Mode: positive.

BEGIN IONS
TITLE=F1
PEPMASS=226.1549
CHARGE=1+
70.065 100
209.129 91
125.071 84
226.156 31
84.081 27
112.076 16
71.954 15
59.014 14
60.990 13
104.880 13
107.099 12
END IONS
C11H20N3O2+; most likely C11H19N3O2 as [M+H]+. No structure assigned. Likely class: Carboxylic acids and derivatives. tR 15.7 min. Energy setting: 50.
Fragment ions: 70.065 = C4H8N+ | 84.081 = C5H10N+ | 112.076 = C6H10NO+ | 125.071 = C6H9N2O+ | 209.129 = C11H17N2O2+ loss of NH3 | 226.156 = C11H20N3O2+ (precursor)
Chance of each structure for C11H19N3O2 [M+H]+: NCCCCC1NC(=O)C2CCCN2C1=O (0.30) | none of these (0.70)

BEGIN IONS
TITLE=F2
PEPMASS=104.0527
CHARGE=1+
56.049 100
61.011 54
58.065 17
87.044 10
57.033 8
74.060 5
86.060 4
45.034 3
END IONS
Composition C4H10NS+; not identified further. May be an in-source fragment. tR 15.7 min. Energy setting: 50.
Fragment ions: 56.049 = C3H6N+ loss of CH4S | 58.065 = C3H8N+ loss of CH2S | 61.011 = C2H5S+ loss of C2H5N

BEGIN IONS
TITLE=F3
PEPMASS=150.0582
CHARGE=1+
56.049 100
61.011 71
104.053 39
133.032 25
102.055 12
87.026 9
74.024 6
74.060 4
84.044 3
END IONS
Putatively Methionine (C5H11NO2S, [M+H]+): CSCCC(N)C(=O)O No standard was run, so an isomer is possible. (Carboxylic acids and derivatives). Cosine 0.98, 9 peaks. tR 15.7 min. Energy setting: 50.
Fragment ions: 56.049 = C3H6N+ loss of C2H6O2S | 61.011 = C2H5S+ loss of C3H7NO2 | 74.024 = C2H4NO2+ loss of C3H8S | 74.060 = C3H8NO+ loss of C2H4OS | 84.044 = C4H6NO+ loss of CH6OS | 87.026 = C4H7S+ loss of CH5NO2 | 102.055 = C4H8NO2+ loss of CH4S | 104.053 = C4H10NS+ loss of CH2O2 | 133.032 = C5H9O2S+ loss of NH3

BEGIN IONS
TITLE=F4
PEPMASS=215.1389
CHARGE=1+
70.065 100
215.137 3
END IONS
Composition C10H19N2O3+; not identified further. Likely class: Carboxylic acids and derivatives. May be an in-source fragment. tR 15.7 min. Energy setting: 50.
Fragment ions: 70.065 = C4H8N+ | 215.137 = C10H19N2O3+ (precursor)

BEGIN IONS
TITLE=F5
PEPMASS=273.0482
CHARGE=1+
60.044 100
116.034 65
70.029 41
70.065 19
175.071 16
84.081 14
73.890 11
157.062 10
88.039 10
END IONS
C6H14N2O8P+; most likely C6H13N2O8P as [M+H]+. No structure assigned. Likely class: Carboxylic acids and derivatives. tR 15.7 min. Energy setting: 50.
Fragment ions: 60.044 = C2H6NO+ | 70.029 = C3H4NO+ | 70.065 = C4H8N+ | 84.081 = C5H10N+ | 88.039 = C3H6NO2+ | 116.034 = C4H6NO3+ | 157.062 = C4H14O4P+ | 175.071 = C6H11N2O4+ loss of H3PO4
Chance of each structure for C6H13N2O8P [M+H]+: NC(CO)C(=O)NC(COP(=O)(O)O)C(=O)O (in silico) (0.13) | NC(COP(=O)(O)O)C(=O)NC(CO)C(=O)O (in silico) (0.07) | none of these (0.80)

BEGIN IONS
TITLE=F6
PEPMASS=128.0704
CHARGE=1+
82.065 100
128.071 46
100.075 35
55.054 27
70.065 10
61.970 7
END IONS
Composition C6H10NO2+; not identified further. tR 15.7 min. Energy setting: 50.
Fragment ions: 55.054 = C4H7+ loss of C2H3NO2 | 70.065 = C4H8N+ loss of C2H2O2 | 82.065 = C5H8N+ loss of CH2O2 | 100.075 = C5H10NO+ loss of CO | 128.071 = C6H10NO2+ (precursor)
Chance of each structure: O=C(O)C1=NCCCC1 as [M+H]+ (0.31) | Isoguvacine, O=C(O)C1=CCNCC1 as [M+H]+ (0.07) | O=C(O)C1CCC(O)CN1 as [M+H-H2O]+ (0.04) | 4-Methylene-proline, C=C1CNC(C(=O)O)C1 as [M+H]+ (0.04) | none of these (0.54)

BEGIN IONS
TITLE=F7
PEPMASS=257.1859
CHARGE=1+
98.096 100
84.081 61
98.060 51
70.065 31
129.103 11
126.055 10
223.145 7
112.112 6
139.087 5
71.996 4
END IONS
Composition C13H25N2O3+; not identified further. Likely class: Carboxylic acids and derivatives. tR 15.7 min. Energy setting: 50.
Fragment ions: 70.065 = C4H8N+ | 84.081 = C5H10N+ | 98.060 = C5H8NO+ | 98.096 = C6H12N+ | 112.112 = C7H14N+ | 126.055 = C6H8NO2+ | 129.103 = C6H13N2O+ | 139.087 = C7H11N2O+

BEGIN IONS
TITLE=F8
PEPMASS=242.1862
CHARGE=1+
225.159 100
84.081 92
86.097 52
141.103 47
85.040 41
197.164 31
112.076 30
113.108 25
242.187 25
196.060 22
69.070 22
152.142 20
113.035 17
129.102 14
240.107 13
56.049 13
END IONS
C12H24N3O2+; most likely C12H23N3O2 as [M+H]+. No structure assigned. tR 15.8 min. Energy setting: 50.
Fragment ions: 56.049 = C3H6N+ | 69.070 = C5H9+ | 84.081 = C5H10N+ | 85.040 = C3H5N2O+ | 86.097 = C5H12N+ | 112.076 = C6H10NO+ | 113.035 = C4H5N2O2+ | 113.108 = C6H13N2+ | 129.102 = C6H13N2O+ | 141.103 = C7H13N2O+ | 152.142 = C10H18N+ loss of C2H6N2O2 | 197.164 = C11H21N2O+ loss of CH3NO | 225.159 = C12H21N2O2+ loss of NH3 | 242.187 = C12H24N3O2+ (precursor)
Chance of each structure for C12H23N3O2 [M+H]+: 3-(4-aminobutyl)-6-(2-methylpropyl)piperazine-2,5-dione, CC(C)CC1NC(=O)C(CCCCN)NC1=O (0.34) | 3-(4-aminobutyl)-6-[(2S)-butan-2-yl]piperazine-2,5-dione, CCC(C)C1NC(=O)C(CCCCN)NC1=O (in silico) (0.12) | none of these (0.54)

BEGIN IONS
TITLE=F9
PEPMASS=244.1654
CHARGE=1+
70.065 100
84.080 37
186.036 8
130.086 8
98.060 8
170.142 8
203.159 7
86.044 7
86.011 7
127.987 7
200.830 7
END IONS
Composition C11H22N3O3+; not identified further. Likely class: Carboxylic acids and derivatives. tR 15.8 min. Energy setting: 50.
Fragment ions: 70.065 = C4H8N+ | 84.080 = C5H10N+ | 98.060 = C5H8NO+ | 130.086 = C6H12NO2+

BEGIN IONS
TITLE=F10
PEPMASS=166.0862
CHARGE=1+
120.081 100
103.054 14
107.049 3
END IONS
Putatively Phenylalanine (C9H11NO2, [M+H]+): NC(Cc1ccccc1)C(=O)O. (Organic acids and derivatives > Carboxylic acids and derivatives). tR 15.8 min. Energy setting: 50.
Fragment ions: 103.054 = C8H7+ loss of CH5NO2 | 107.049 = C7H7O+ loss of C2H5NO | 120.081 = C8H10N+ loss of CH2O2

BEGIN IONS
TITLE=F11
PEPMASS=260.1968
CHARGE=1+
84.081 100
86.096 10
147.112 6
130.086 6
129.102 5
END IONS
Level 2: H-Lys-Leu-OH | C12H25N3O3 | [M+H]+ | CC(C)CC(NC(=O)C(N)CCCCN)C(=O)O Isomers are not excluded. tR 15.8 min. Energy setting: 50.
Fragment ions: 84.081 = C5H10N+ | 86.096 = C5H12N+ | 129.102 = C6H13N2O+ | 130.086 = C6H12NO2+ | 147.112 = C6H15N2O2+

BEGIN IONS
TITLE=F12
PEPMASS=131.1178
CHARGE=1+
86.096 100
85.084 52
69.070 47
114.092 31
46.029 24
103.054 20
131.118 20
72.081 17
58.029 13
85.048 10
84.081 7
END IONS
C6H15N2O+; most likely C6H14N2O as [M+H]+. No structure assigned. Likely class: Carboxylic acids and derivatives. tR 15.8 min. Energy setting: 50.
Fragment ions: 46.029 = CH4NO+ loss of C5H11N | 58.029 = C2H4NO+ loss of C4H11N | 69.070 = C5H9+ loss of CH6N2O | 72.081 = C4H10N+ loss of C2H5NO | 84.081 = C5H10N+ loss of CH5NO | 86.096 = C5H12N+ loss of CH3NO | 114.092 = C6H12NO+ loss of NH3 | 131.118 = C6H15N2O+ (precursor)
Chance of each structure for C6H14N2O [M+H]+: N-(5-aminopentyl)formamide, NCCCCCNC=O (0.45) | none of these (0.55)

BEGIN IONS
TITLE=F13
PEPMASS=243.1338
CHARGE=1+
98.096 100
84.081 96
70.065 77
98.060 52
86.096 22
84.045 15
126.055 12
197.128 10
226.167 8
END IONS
Composition C11H19N2O4+; not identified further. tR 15.8 min. Energy setting: 50.
Fragment ions: 70.065 = C4H8N+ | 84.045 = C4H6NO+ | 84.081 = C5H10N+ | 86.096 = C5H12N+ | 98.060 = C5H8NO+ | 98.096 = C6H12N+ | 126.055 = C6H8NO2+ | 197.128 = C10H17N2O2+ loss of CH2O2

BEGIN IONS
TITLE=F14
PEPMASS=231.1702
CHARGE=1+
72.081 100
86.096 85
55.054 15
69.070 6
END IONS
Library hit: ValylIsoleucine; C11H22N2O3; [M+H]+; CCC(C)C(NC(=O)C(N)C(C)C)C(=O)O. No standard was run, so an isomer is possible. tR 15.8 min. Energy setting: 50.
Fragment ions: 55.054 = C4H7+ | 72.081 = C4H10N+ | 86.096 = C5H12N+

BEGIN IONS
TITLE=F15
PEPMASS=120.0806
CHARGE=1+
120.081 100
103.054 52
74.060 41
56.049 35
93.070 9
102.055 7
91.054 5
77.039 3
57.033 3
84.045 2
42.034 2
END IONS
Composition C8H10N+; not identified further. May be an in-source fragment. tR 15.8 min. Energy setting: 50.
Fragment ions: 56.049 = C3H6N+ loss of C5H4 | 77.039 = C6H5+ loss of C2H5N | 91.054 = C7H7+ loss of CH3N | 93.070 = C7H9+ loss of HCN | 103.054 = C8H7+ loss of NH3 | 120.081 = C8H10N+ (precursor)

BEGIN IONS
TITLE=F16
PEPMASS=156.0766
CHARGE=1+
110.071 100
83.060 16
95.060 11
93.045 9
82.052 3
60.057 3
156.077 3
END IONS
Level 2: histidine | C6H9N3O2 | [M+H]+ | NC(Cc1cnc[nH]1)C(=O)O Stereochemistry is not determined. Class: Organic acids and derivatives / Carboxylic acids and derivatives. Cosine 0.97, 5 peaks. tR 15.8 min. Energy setting: 50.
Fragment ions: 83.060 = C4H7N2+ (piece *Cc1cnc[nH]1) | 93.045 = C5H5N2+ loss of CH5NO2 | 95.060 = C5H7N2+ loss of CH3NO2 | 110.071 = C5H8N3+ histidine immonium | 156.077 = C6H10N3O2+ (precursor)

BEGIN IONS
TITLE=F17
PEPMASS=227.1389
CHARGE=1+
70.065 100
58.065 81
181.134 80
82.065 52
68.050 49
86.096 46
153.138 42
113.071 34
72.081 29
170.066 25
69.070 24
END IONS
C11H19N2O3+; most likely C11H18N2O3 as [M+H]+. No structure assigned. tR 15.8 min. Energy setting: 50.
Fragment ions: 58.065 = C3H8N+ | 68.050 = C4H6N+ | 69.070 = C5H9+ | 70.065 = C4H8N+ | 72.081 = C4H10N+ | 82.065 = C5H8N+ | 86.096 = C5H12N+ | 113.071 = C5H9N2O+ | 153.138 = C9H17N2+ loss of C2H2O3 | 181.134 = C10H17N2O+ loss of CH2O2
Chance of each structure for C11H18N2O3 [M+H]+: cyclo(L-Leu-L-4-Hyp), CC(C)CC1NC(=O)C2CC(O)CN2C1=O (0.12) | CC(C)CC1NC(=O)C2C(O)CCN2C1=O (0.10) | CCC(C)C1NC(=O)C2C(O)CCN2C1=O (0.07) | CCC(C)C1NC(=O)C2CCC(O)N2C1=O (0.04) | Staphyloamide A, CCC(C)C1NC(=O)C2(O)CCCN2C1=O (0.04) | none of these (0.63)

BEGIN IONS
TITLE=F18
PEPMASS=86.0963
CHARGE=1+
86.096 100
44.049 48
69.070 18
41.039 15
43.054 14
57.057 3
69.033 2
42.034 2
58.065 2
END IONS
Composition C5H12N+; not identified further. May be an in-source fragment. tR 15.8 min. Energy setting: 50.
Fragment ions: 41.039 = C3H5+ loss of C2H7N | 43.054 = C3H7+ loss of C2H5N | 44.049 = C2H6N+ loss of C3H6 | 69.070 = C5H9+ loss of NH3 | 86.096 = C5H12N+ (precursor)

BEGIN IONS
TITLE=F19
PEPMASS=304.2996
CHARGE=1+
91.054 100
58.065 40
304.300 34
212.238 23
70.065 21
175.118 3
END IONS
Composition C21H38N+; not identified further. Likely class: Benzene and substituted derivatives. tR 15.8 min. Energy setting: 50.
Fragment ions: 58.065 = C3H8N+ | 70.065 = C4H8N+ | 91.054 = C7H7+ | 212.238 = C14H30N+ loss of C7H8 | 304.300 = C21H38N+ (precursor)

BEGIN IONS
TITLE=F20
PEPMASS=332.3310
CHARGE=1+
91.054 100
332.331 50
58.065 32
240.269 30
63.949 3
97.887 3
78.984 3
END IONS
Composition C23H42N+; not identified further. Likely class: Benzene and substituted derivatives. tR 15.8 min. Energy setting: 50.
Fragment ions: 58.065 = C3H8N+ | 91.054 = C7H7+ | 240.269 = C16H34N+ loss of C7H8 | 332.331 = C23H42N+ (precursor)

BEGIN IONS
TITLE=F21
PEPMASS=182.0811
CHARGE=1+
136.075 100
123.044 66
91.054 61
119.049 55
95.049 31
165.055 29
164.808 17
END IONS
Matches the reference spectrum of Tyrosine. Formula C9H11NO3, ion [M+H]+, structure NC(Cc1ccc(O)cc1)C(=O)O. Compound class: Organic acids and derivatives > Carboxylic acids and derivatives. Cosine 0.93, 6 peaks. tR 15.8 min. Energy setting: 50.
Fragment ions: 91.054 = C7H7+ loss of C2H5NO3 | 95.049 = C6H7O+ loss of C3H5NO2 | 119.049 = C8H7O+ loss of CH5NO2 | 123.044 = C7H7O2+ loss of C2H5NO | 136.075 = C8H10NO+ loss of CH2O2 | 165.055 = C9H9O3+ loss of NH3

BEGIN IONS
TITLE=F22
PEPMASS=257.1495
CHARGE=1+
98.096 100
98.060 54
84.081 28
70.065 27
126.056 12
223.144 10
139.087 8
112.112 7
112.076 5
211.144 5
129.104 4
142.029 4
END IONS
C12H21N2O4+; most likely C12H20N2O4 as [M+H]+. No structure assigned. Likely class: Carboxylic acids and derivatives. tR 15.8 min. Energy setting: 50.
Fragment ions: 70.065 = C4H8N+ | 84.081 = C5H10N+ | 98.060 = C5H8NO+ | 98.096 = C6H12N+ | 112.076 = C6H10NO+ | 112.112 = C7H14N+ | 126.056 = C6H8NO2+ | 139.087 = C7H11N2O+ | 211.144 = C11H19N2O2+ loss of CH2O2
Chance of each structure for C12H20N2O4 [M+H]+: CCC(C)C(NC(=O)CN1CCCC1=O)C(=O)O (0.10) | CC(C)CC(NC(=O)C1CCCN1C=O)C(=O)O (in silico) (0.06) | CCC(C)C(NC(=O)C1CCCN1C=O)C(=O)O (in silico) (0.05) | CC(C)CC(NC(=O)CN1CCCC1=O)C(=O)O (0.03) | none of these (0.76)

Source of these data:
Organism: Escherichia coli
Instrument: Thermo Orbitrap Exploris 240
Material: culture supernatant
Time: 2 h
Dose: 4x MIC
Strain: clinical isolate
Data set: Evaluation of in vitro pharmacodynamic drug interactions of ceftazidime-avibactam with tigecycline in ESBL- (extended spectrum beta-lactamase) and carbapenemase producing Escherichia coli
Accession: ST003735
